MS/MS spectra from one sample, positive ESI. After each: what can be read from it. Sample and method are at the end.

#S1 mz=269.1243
> 60 % | 110.0710 [C5H8N3+ loss of C6H9NO4]; 137.0455
25–60 % | 156.0765 [C6H10N3O2+ loss of C5H7NO2]
5–25 % | 95.0602 [C5H7N2+ loss of C6H10N2O4]; 111.0741; 114.0546 [C5H8NO2+ loss of C6H9N3O2]; 132.0763; 164.0818 [C8H10N3O+ loss of C3H7NO3]
Call: C11H16N4O4, [M+H]+: N-Acetyl-L-carnosine or an isomer (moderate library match). CC(=O)NCCC(=O)NC(Cc1cnc[nH]1)C(=O)O. Class: Peptidomimetics. Observed at 0.3 min.

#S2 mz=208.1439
> 60 % | 149.1067 [C9H13N2+ loss of C2H5NO]
5–25 % | 150.1116; 191.1178 [C11H15N2O+ loss of NH3]
≤ 5 % | 109.0754 [C6H9N2+ loss of C5H9NO]
Call: Formula C11H17N3O ([M+H]+), rings plus double bonds: 5. No structure assigned. Observed at 0.7 min.

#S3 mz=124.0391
> 60 % | 80.0499 [C5H6N+ loss of CO2]; 124.0389 [C6H6NO2+ precursor]
25–60 % | 78.0341 [C5H4N+ loss of CH2O2]; 96.0441 [C5H6NO+ loss of CO]
5–25 % | 79.0400; 81.0521; 111.0313
≤ 5 % | 97.0463; 106.0276 [C6H4NO+ loss of H2O]; 112.0386; 122.0288
Call: nicotinic acid, C6H5NO2, [M+H]+, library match (level 2). SMILES O=C(O)c1cccnc1 Ambiguous: Isonicotinic acid (O=C(O)c1ccncc1) fits too. Belongs to Pyridines and derivatives. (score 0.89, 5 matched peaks). Observed at 0.3 min.

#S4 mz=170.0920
> 60 % | 95.0603 [C5H7N2+ loss of C2H5NO2]; 96.0680
25–60 % | 109.0758 [C6H9N2+ loss of CH3NO2]
5–25 % | 81.0448 [C4H5N2+ loss of C3H7NO2]; 97.0744; 124.0861; 125.0704 [C6H9N2O+ loss of CH3NO]; 170.0918 [C7H12N3O2+ precursor]
≤ 5 % | 68.0501 [C4H6N+ loss of C3H6N2O2]; 83.0608 [C4H7N2+ loss of C3H5NO2]; 110.0777; 126.1024 [C6H12N3+ loss of CO2]; 153.0651 [C7H9N2O2+ loss of NH3]
Call: C7H11N3O2, seen as [M+H]+. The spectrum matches 3-methylhistidine, Cn1cncc1CC(N)C(=O)O (MSI level 2). (Carboxylic acids and derivatives). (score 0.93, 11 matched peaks). Observed at 0.2 min.

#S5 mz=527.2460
> 60 % | 110.0711 [C5H8N3+]; 239.1137 [C10H15N4O3+]; 267.1079
25–60 % | 362.1820; 527.2469 [C22H35N6O9+ precursor]
5–25 % | 136.0748 [C8H10NO+]; 147.1122 [C6H15N2O2+]; 148.0611; 176.0823 [C9H10N3O+]; 194.0921 [C9H12N3O2+]; 215.1387 [C10H19N2O3+]; 221.1019; 240.1185; 249.0985 [C11H13N4O3+]; 268.1112; 310.1762 [C15H24N3O4+]; 363.1877; 380.1936
Call: Likely formula C22H34N6O9 ([M+H]+, ion C22H35N6O9+). Class: Polypeptides. Estimated probability 0.96. Observed at 0.4 min.

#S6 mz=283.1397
> 60 % | 109.0757 [C6H9N2+ loss of C6H10N2O4]; 124.0865 [C6H10N3+ loss of C6H9NO4]; 170.0921 [C7H12N3O2+ loss of C5H7NO2]
25–60 % | 126.1018 [C6H12N3+ loss of C6H7NO4]; 153.0653 [C7H9N2O2+ loss of C5H10N2O2]; 283.1398 [C12H19N4O4+ precursor]
5–25 % | 95.0599 [C5H7N2+ loss of C7H12N2O4]; 96.0681; 97.0748; 114.0542 [C5H8NO2+ loss of C7H11N3O2]; 118.0860; 125.0890; 171.0939; 178.0967 [C9H12N3O+ loss of C3H7NO3]; 180.1119 [C9H14N3O+ loss of C3H5NO3]; 197.1391 [C9H17N4O+ loss of C3H2O3]; 224.1024 [C10H14N3O3+ loss of C2H5NO]; 241.1290 [C10H17N4O3+ loss of C2H2O]
Call: Level 3: related to the [M+H]+ ion of Anserine, Cn1cncc1CC(NC(=O)CCN)C(=O)O, with +C2H2O (+42.0106 Da). 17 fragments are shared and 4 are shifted. Formula C12H18N4O4, [M+H]+. The formula is firmer than the structure. Observed at 0.3 min.

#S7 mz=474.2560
> 60 % | 147.0760 [C5H11N2O3+]; 185.1647 [C10H21N2O+]; 262.1025 [C9H16N3O6+]
25–60 % | 86.0965 [C5H12N+]; 130.0495 [C5H8NO3+]; 185.0555 [C7H9N2O4+]; 245.0769 [C9H13N2O6+]
5–25 % | 72.0817; 133.0619; 186.1705; 202.0825 [C7H12N3O4+]; 213.1591 [C11H21N2O2+]; 217.0827 [C8H13N2O5+]; 227.0653 [C9H11N2O5+]; 229.1181 [C10H17N2O4+]; 244.0932 [C9H14N3O5+]; 263.1073; 328.1877
Call: Likely formula C20H35N5O8 ([M+H]+, ion C20H36N5O8+). Estimated probability 0.98. Observed at 0.5 min.

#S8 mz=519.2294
> 60 % | 215.1383 [C10H19N2O3+]; 259.0921 [C10H15N2O6+]
25–60 % | 148.0608 [C5H10NO4+]; 197.1281 [C10H17N2O2+]; 231.0976 [C9H15N2O5+]; 241.0812 [C10H13N2O5+]
5–25 % | 86.0957 [C5H12N+]; 102.0545 [C4H8NO2+]; 130.0509; 195.0778; 213.0874 [C9H13N2O4+]; 216.1442; 225.1235 [C11H17N2O3+]; 243.1328 [C11H19N2O4+]; 260.0947; 261.1418; 277.1020 [C10H17N2O7+]; 354.1712
Call: Likely formula C21H34N4O11 ([M+H]+, ion C21H35N4O11+). Class: Polypeptides. Estimated probability 0.97. Observed at 0.8 min.
Candidates for C21H34N4O11 [M+H]+, with the chance of each: CC(C)CC(NC(=O)C(N)CCC(=O)O)C(=O)NC(CCC(=O)O)C(=O)NC(CCC(=O)O)C(=O)O (in silico) 0.15; something else 0.85

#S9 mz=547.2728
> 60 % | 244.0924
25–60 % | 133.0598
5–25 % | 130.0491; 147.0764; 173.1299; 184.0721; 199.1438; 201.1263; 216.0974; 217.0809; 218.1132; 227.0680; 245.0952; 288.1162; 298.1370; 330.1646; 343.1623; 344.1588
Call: Unknown. Observed at 0.6 min.

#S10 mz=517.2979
> 60 % | 258.1457; 517.2985 [C22H41N6O8+ precursor]
25–60 % | 86.0962 [C5H12N+]; 101.0718; 129.1015 [C6H13N2O+]; 225.1233 [C11H17N2O3+]; 242.1479 [C9H18N6O2+•]; 257.1608 [C11H21N4O3+]; 275.1721
5–25 % | 102.0576; 130.0472; 215.1411 [C13H17N3+•]; 240.1338 [C11H18N3O3+]; 243.1334 [C11H19N2O4+]; 258.1071 [C10H16N3O5+]; 259.0920; 259.1494; 260.1615
Call: Likely formula C22H40N6O8 ([M+H]+, ion C22H41N6O8+). Estimated probability 0.96. Observed at 0.6 min.

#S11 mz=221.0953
> 60 % | 104.0525 [C4H10NS+ loss of C4H7NO3]; 133.0314 [C5H9O2S+ loss of C3H8N2O]
25–60 % | 150.0585 [C5H12NO2S+ loss of C3H5NO]
5–25 % | 61.0122; 87.0256 [C4H7S+ loss of C4H10N2O3]; 98.0607; 102.0548 [C4H8NO2+ loss of C4H9NOS]; 110.0599; 127.0869 [C6H11N2O+ loss of C2H6O2S]; 134.0353; 144.0641
≤ 5 % | 151.0612
Call: Level 3: related to the [M+H]+ ion of Met-C4:0, CCCC(=O)NC(CCSC)C(=O)O, with +N -CH (+0.9952 Da). 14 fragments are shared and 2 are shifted. Ion C8H17N2O3S+, neutral C8H16N2O3S. The scaffold is a hypothesis. Observed at 0.4 min.

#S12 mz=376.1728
> 60 % | 86.0965 [C5H12N+]; 120.0803 [C8H10N+]; 197.1284 [C10H17N2O2+ loss of C5H9NO6]; 215.1384 [C10H19N2O3+ loss of C5H7NO5]
25–60 % | 84.0447 [C4H6NO+]; 102.0550 [C4H8NO2+]; 166.0860 [C9H12NO2+]; 170.1180 [C9H16NO2+]
5–25 % | 103.0536 [C8H7+]; 129.0653 [C5H9N2O2+]; 129.1019 [C6H13N2O+]; 130.0492 [C5H8NO3+]; 134.0438 [C4H8NO4+]; 141.0656 [C6H9N2O2+]; 141.1017 [C7H13N2O+]; 198.1312; 200.1396 [C9H18N3O2+ loss of C6H8O6]; 201.1237 [C9H17N2O3+ loss of C6H9NO5]
Call: Likely formula C15H25N3O8 ([M+H]+, ion C15H26N3O8+). Estimated probability 0.98. Observed at 0.5 min.
Candidates for C15H25N3O8 [M+H]+, with the chance of each: Glu-Leu-Asp, CC(C)CC(NC(=O)C(N)CCC(=O)O)C(=O)NC(CC(=O)O)C(=O)O 0.11; Glu-Ile-Asp, CCC(C)C(NC(=O)C(N)CCC(=O)O)C(=O)NC(CC(=O)O)C(=O)O 0.06; something else 0.83

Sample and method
Source given for the study: food metagenome
Instrument: maXis
Preparation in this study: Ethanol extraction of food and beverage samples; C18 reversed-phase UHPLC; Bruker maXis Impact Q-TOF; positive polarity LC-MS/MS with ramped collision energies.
Extract: ethanol
Method: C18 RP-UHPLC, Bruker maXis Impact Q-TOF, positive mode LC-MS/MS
Material: food and beverage
Study: Global Foodomics dataset 3500
